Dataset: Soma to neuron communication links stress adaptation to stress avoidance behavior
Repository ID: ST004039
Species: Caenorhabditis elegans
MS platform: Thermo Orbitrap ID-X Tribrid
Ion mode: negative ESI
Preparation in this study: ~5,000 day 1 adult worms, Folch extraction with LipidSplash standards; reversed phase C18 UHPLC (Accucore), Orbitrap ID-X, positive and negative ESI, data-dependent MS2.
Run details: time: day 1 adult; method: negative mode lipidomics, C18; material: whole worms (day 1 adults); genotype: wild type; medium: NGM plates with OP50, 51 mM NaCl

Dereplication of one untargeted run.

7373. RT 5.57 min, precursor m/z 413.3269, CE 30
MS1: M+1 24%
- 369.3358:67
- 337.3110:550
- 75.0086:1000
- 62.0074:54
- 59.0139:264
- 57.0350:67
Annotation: Ion formula probably C24H45O5-. (p = 0.63).
Peaks:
- 57.0350 = C3H5O-
- 59.0139 = C2H3O2-
- 75.0086 = C2H3O3-
- 337.3110 = C22H41O2- (C2H4O3 lost)

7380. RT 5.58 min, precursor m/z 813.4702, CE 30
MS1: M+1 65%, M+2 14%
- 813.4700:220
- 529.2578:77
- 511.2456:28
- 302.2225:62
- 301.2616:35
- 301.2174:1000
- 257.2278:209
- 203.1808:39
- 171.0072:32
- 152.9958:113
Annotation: Level 3: PG 20:5_20:5 | C46H71O10P | [M-H]-.
Peaks:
- 152.9958 = C3H6O5P-
- 257.2278 = C19H29-
- 301.2174 = C20H29O2-
- 529.2578 = C26H42O9P-
- 813.4700 = C46H70O10P- precursor

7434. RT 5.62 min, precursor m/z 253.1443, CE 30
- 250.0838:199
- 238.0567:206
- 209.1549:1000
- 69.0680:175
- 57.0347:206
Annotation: Ion C14H21O4-, likely [M-H]- of C14H22O4; structure open. (p = 0.98).
Candidates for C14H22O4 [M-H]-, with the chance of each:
- 32% C=C1C(=O)OC(CCCCCCCC)C1C(=O)O
- 4% 4-methyl-2-octyl-5-oxo-2H-furan-3-carboxylic acid, CCCCCCCCC1OC(=O)C(C)=C1C(=O)O
- 64% other
Peaks:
- 57.0347 = C3H5O-
- 209.1549 = C13H21O2- (CO2 lost)

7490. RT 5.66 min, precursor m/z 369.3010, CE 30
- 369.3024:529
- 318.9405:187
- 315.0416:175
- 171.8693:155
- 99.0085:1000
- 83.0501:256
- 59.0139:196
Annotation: Ion C22H41O4-, likely [M-H]- of C22H42O4; structure open. (p = 0.95).
Candidates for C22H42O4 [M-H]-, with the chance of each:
- 11% 4-octadecoxy-4-oxobutanoic acid, CCCCCCCCCCCCCCCCCCOC(=O)CCC(=O)O
- 4% 4-(16-methylheptadecoxy)-4-oxobutanoic acid, CC(C)CCCCCCCCCCCCCCCOC(=O)CCC(=O)O
- 3% Di(2-ethylhexyl) adipate, CCCCC(CC)COC(=O)CCCCC(=O)OCC(CC)CCCC
- 82% other
Peaks:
- 59.0139 = C2H3O2-
- 83.0501 = C5H7O-
- 99.0085 = C4H3O3-
- 369.3024 = C22H41O4- precursor

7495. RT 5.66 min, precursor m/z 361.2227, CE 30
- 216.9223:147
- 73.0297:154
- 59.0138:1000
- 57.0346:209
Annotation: Ion formula C18H33O7-; adduct and structure open. (p = 0.95).
Peaks:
- 57.0346 = C3H5O-
- 59.0138 = C2H3O2-
- 73.0297 = C3H5O2-

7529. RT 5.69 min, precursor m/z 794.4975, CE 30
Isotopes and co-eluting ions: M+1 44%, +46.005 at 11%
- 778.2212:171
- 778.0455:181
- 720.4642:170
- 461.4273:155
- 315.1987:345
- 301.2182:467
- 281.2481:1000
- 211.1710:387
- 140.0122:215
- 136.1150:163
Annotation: [M+CH3COO]- of PC 13:1_20:5, C41H70NO8P (rule-based lipid annotation). Chain lengths come from the fragments; sn-positions and double-bond positions are open.
Peaks:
- 140.0122 = C2H7NO4P-
- 211.1710 = C13H23O2-
- 281.2481 = C18H33O2-
- 301.2182 = C20H29O2-
- 315.1987 = C23H25N-•

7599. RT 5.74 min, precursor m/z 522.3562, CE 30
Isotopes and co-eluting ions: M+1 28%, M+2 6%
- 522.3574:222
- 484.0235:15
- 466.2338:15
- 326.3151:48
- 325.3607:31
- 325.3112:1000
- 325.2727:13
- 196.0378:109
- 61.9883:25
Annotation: Fragments are those of a lysophosphatidylethanolamine. Mass fits LPE 21:0, C26H54NO7P, as [M-H]-.
Peaks:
- 196.0378 = C5H11NO5P-
- 325.3112 = C21H41O2-
- 522.3574 = C26H53NO7P- precursor

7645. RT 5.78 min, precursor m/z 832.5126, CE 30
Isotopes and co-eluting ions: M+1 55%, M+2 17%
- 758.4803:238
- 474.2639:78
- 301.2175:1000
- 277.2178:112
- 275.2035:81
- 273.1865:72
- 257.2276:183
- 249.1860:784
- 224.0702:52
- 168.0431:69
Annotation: Head-group and chain ions give phosphatidylcholine: PC 16:3_20:5, C44H72NO8P, [M+CH3COO]-. Chain lengths come from the fragments; sn-positions and double-bond positions are open.
Peaks:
- 168.0431 = C4H11NO4P-
- 224.0702 = C7H15NO5P-
- 249.1860 = C16H25O2-
- 257.2276 = C19H29-
- 273.1865 = C18H25O2-
- 277.2178 = C18H29O2-
- 301.2175 = C20H29O2-
- 474.2639 = C23H41NO7P-

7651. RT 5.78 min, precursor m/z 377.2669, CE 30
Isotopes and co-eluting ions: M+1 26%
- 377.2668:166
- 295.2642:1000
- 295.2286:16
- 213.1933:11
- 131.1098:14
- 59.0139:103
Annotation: Ion formula C21H38NaO4-; adduct and structure open. This ion alone may not settle the call. (p = 0.95).
Peaks:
- 59.0139 = C2H3O2-
- 295.2642 = C19H35O2- (C2H3NaO2 lost)
- 377.2668 = C21H38NaO4- precursor

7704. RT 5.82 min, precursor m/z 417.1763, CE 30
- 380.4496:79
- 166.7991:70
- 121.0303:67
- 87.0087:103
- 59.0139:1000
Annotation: Ion formula C19H29O10-; adduct and structure open. (p = 0.98).
Peaks:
- 59.0139 = C2H3O2-
- 87.0087 = C3H3O3-
- 121.0303 = C7H5O2-

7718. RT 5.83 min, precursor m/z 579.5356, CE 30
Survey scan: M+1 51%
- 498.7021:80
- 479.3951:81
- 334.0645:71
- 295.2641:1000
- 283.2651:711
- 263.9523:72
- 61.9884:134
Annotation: Ion formula C37H71O4-; adduct and structure open. (p = 0.99).
Peaks:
- 283.2651 = C18H35O2-
- 295.2641 = C19H35O2-

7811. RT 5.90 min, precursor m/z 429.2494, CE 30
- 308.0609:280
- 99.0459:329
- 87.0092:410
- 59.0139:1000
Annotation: Ion formula C22H37O8-; adduct and structure open. (p = 0.93).
Peaks:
- 59.0139 = C2H3O2-
- 87.0092 = C3H3O3-
- 99.0459 = C5H7O2-
